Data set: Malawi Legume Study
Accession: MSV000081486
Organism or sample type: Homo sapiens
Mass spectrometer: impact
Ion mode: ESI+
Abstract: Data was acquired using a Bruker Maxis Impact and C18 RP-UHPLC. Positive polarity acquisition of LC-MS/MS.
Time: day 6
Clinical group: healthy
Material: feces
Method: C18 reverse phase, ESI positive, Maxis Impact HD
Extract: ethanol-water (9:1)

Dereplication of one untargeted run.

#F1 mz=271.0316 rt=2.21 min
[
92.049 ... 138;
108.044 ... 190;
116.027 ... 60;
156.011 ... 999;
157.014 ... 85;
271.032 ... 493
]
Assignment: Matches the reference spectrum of sulfamethizole. Formula C9H10N4O2S2, ion [M+H]+, structure Cc1nnc(NS(=O)(=O)c2ccc(N)cc2)s1. Belongs to Benzene and substituted derivatives.
Fragment ions: 92.049 C6H6N+ loss of C3H5N3O2S2; 108.044 C6H6NO+ loss of C3H5N3OS2; 116.027 C3H6N3S+ loss of C6H5NO2S; 156.011 C6H6NO2S+ loss of C3H5N3S; 271.032 C9H11N4O2S2+ (precursor)

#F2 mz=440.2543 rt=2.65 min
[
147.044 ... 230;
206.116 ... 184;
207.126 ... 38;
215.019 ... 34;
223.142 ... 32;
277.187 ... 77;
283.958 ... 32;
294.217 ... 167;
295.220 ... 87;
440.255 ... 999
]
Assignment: C25H34N3O4+; most likely C25H33N3O4 as [M+H]+. No structure assigned. Class: Cinnamic acids and derivatives. Estimated probability 0.91.
Fragment ions: 147.044 C9H7O2+; 206.116 C12H16NO2+; 223.142 C12H19N2O2+; 294.217 C16H28N3O2+ loss of C9H6O2; 440.255 C25H34N3O4+ (precursor)
Structure candidates for C25H33N3O4 [M+H]+, most likely first: NCCCCN(CCCNC(=O)CCc1ccc(O)cc1)C(=O)C=Cc1ccc(O)cc1 (in silico) 13%; O=C(C=Cc1ccc(O)cc1)NCCCCNCCCNC(=O)CCc1ccc(O)cc1 (in silico) 9%; something else 78%

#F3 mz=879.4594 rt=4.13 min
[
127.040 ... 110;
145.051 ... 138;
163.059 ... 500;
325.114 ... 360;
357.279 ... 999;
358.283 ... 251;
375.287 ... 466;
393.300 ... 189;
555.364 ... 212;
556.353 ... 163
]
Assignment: C42H71O19+; most likely C42H70O19 as [M+H]+. No structure assigned. Class: Steroids and steroid derivatives. Estimated probability 0.96.
Fragment ions: 127.040 C6H7O3+; 145.051 C6H9O4+; 163.059 C6H11O5+; 325.114 C12H21O10+; 357.279 C24H37O2+; 375.287 C24H39O3+; 393.300 C24H41O4+

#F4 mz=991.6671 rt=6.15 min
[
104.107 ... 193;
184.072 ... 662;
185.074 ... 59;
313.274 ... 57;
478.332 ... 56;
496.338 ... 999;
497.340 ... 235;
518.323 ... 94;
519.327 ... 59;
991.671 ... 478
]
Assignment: The ion is C48H101N2O14P2+. Class: Glycerophospholipids. Estimated probability 0.98.
Fragment ions: 104.107 C5H14NO+; 313.274 C19H37O3+; 991.671 C48H101N2O14P2+ (precursor)

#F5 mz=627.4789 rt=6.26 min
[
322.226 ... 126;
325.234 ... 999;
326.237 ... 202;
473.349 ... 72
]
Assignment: The ion is C34H68NaO8+. Class: Glycerolipids. Estimated probability 0.99.
Fragment ions: 325.234 C17H34NaO4+

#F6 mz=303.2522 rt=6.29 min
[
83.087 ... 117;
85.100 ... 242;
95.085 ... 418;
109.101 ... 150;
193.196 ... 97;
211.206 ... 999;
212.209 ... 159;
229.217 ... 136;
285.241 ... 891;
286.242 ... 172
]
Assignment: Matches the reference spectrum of MG 14:0: C17H34O4, ion [M+H]+. Branching and the place of the chain on the backbone are not determined. Class: monoacylglycerol.
Fragment ions: 83.087 C6H11+; 85.100 C6H13+; 95.085 C7H11+; 109.101 C8H13+ loss of C9H22O4; 193.196 C14H25+ loss of C3H10O4; 211.206 C14H27O+ loss of C3H8O3; 229.217 C14H29O2+ loss of C3H6O2; 285.241 C17H33O3+ loss of H2O

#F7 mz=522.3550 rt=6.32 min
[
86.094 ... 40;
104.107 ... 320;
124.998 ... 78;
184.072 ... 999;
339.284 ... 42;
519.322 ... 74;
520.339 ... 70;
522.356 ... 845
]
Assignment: Fragments are those of a lysophosphatidylcholine. Mass fits LPC 18:1, C26H52NO7P, as [M+H]+.
Fragment ions: 104.107 C5H14NO+; 184.072 C5H15NO4P+; 522.356 C26H53NO7P+ (precursor)

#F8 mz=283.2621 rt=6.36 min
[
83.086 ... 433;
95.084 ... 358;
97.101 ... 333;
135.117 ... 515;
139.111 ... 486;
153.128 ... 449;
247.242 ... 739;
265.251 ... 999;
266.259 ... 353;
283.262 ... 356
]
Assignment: The ion is C18H35O2+. Estimated probability 1.00.
Fragment ions: 83.086 C6H11+; 95.084 C7H11+ loss of C11H24O2; 97.101 C7H13+ loss of C11H22O2; 135.117 C10H15+ loss of C8H20O2; 139.111 C9H15O+ loss of C9H20O; 153.128 C10H17O+ loss of C8H18O; 247.242 C18H31+ loss of 2 H2O; 265.251 C18H33O+ loss of H2O; 283.262 C18H35O2+ (precursor)

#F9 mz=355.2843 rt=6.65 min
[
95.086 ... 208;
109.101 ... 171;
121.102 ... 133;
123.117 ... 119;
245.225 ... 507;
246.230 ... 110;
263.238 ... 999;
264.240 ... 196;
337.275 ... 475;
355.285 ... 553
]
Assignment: Lipid MG 18:2 (C21H38O4, [M+H]+), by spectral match. (monoacylglycerol).
Fragment ions: 95.086 C7H11+; 109.101 C8H13+; 121.102 C9H13+; 123.117 C9H15+; 245.225 C18H29+ loss of C3H10O4; 263.238 C18H31O+ loss of C3H8O3; 337.275 C21H37O3+ loss of H2O; 355.285 C21H39O4+ (precursor)

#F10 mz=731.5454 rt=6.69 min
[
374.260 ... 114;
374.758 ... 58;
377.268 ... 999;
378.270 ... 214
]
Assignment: The ion is C42H76NaO8+. Estimated probability 0.99.

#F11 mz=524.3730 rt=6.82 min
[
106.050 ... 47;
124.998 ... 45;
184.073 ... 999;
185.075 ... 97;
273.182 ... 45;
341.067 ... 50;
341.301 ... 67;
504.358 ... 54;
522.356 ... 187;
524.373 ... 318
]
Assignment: lysophosphatidylcholine; LPC 18:0; C26H54NO7P; [M+H]+.
Fragment ions: 106.050 C3H8NO3+; 184.073 C5H15NO4P+; 524.373 C26H55NO7P+ (precursor)

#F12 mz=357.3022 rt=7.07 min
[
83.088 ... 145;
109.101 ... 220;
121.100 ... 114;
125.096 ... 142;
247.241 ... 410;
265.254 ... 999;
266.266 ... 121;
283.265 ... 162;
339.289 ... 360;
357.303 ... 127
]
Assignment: C21H40O4, [M+H]+: MG 18:1 or an isomer (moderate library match). Double-bond position and branching are not determined. Compound class: monoacylglycerol.
Fragment ions: 109.101 C8H13+; 125.096 C8H13O+; 247.241 C18H31+ loss of C3H10O4; 265.254 C18H33O+ loss of C3H8O3; 283.265 C18H35O2+ loss of C3H6O2; 339.289 C21H39O3+ loss of H2O; 357.303 C21H41O4+ (precursor)

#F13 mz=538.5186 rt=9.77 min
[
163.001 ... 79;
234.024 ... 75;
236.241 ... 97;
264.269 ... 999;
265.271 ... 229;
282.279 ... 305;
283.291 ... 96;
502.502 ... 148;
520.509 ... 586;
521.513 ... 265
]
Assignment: Fragments are those of a ceramide. Mass fits Cer 18:1;O2/16:0, C34H67NO3, as [M+H]+. Double-bond positions are not determined.
Fragment ions: 264.269 C18H34N+; 282.279 C18H36NO+; 502.502 C34H64NO+ loss of 2 H2O; 520.509 C34H66NO2+ loss of H2O
